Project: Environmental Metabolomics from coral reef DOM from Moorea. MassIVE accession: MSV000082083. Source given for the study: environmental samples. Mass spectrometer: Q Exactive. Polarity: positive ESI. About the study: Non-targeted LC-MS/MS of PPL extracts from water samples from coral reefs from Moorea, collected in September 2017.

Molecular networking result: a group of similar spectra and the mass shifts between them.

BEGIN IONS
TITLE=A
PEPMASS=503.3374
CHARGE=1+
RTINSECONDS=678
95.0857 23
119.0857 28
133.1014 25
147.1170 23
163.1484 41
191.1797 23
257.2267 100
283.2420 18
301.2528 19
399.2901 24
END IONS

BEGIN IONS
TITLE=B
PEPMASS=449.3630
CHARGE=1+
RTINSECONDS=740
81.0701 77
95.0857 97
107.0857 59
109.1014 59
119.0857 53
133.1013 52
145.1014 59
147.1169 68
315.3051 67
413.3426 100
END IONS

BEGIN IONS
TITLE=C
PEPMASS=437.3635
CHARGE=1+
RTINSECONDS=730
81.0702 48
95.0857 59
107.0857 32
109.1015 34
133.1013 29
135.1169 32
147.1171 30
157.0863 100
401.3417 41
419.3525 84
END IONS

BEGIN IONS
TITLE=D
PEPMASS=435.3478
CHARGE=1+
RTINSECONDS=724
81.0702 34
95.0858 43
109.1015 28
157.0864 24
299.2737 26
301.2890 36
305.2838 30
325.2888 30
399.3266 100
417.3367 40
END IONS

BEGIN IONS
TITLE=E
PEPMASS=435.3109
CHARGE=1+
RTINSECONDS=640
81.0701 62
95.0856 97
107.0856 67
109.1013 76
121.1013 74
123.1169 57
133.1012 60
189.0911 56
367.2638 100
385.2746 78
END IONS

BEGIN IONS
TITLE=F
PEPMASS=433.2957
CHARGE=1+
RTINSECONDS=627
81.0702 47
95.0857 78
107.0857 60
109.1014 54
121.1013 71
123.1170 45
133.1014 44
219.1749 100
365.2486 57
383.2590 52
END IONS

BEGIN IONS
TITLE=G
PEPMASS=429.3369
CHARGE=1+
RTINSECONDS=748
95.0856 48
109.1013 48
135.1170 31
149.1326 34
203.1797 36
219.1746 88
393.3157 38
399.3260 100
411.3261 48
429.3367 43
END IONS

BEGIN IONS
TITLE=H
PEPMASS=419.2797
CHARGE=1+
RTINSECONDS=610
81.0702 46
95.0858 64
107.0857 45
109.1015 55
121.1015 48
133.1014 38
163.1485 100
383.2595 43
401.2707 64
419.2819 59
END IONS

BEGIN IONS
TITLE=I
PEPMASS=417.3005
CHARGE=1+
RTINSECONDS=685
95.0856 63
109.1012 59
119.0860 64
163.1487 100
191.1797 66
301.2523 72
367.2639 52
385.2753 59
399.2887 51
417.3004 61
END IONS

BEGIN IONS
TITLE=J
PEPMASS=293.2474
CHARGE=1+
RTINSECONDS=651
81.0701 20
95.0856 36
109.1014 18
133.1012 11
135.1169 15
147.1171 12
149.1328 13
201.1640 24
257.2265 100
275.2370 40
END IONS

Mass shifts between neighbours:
B = J +C9H16O2 (156.1156)
C = J +C8H16O2 (144.1161)
A = J +C11H14O4 (210.0901)
G = J +C9H12O (136.0896)
B = D +CH2 (14.0152)
A = I +C4H6O2 (86.0370)
H = I +O -CH2 (1.9792)
F = H +CH2 (14.0161)
E = F +H2 (2.0152)

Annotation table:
J: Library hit: Androstane-3,17-diol; C19H32O2; [M+H]+; CC12CCC3C(CCC4CC(O)CCC43C)C1CCC2O.
B: Composition C28H49O4+; not identified further.
C: Composition C27H49O4+; not identified further.
A: Fragment formulas: 257.2267 C19H29+, 163.1484 C12H19+. Composition C30H47O6+; not identified further.
G: Fragment formulas: 399.3260 C27H43O2+, 219.1746 C15H23O+, 109.1013 C8H13+. Composition C28H45O3+; not identified further.
D: Composition C27H47O4+; not identified further.
I: Fragments: 385.2753 C25H37O3+, 301.2523 C21H33O+, 191.1797 C14H23+, 163.1487 C12H19+, 119.0860 C9H11+, 95.0856 C7H11+. Composition C26H41O4+; not identified further.
H: Fragments: 401.2707 C25H37O4+, 163.1485 C12H19+, 109.1015 C8H13+, 95.0858 C7H11+. Composition C25H39O5+; not identified further.
F: Peaks explained: 121.1013 C9H13+, 95.0857 C7H11+. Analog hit: terpestacin | CC1=CCC2(C)C(=O)C(=O)C(=C(C)CO)C2CCC(C)C(O)CCC(C)=CCC1 | [M+H]+ | delta +30.0106 | +CH2O. Formula C26H40O5, [M+H]+. The link is tentative.
E: Assigned ions: 385.2746 C25H37O3+, 367.2638 C25H35O2+, 109.1013 C8H13+, 95.0856 C7H11+. Composition C26H43O5+; not identified further.
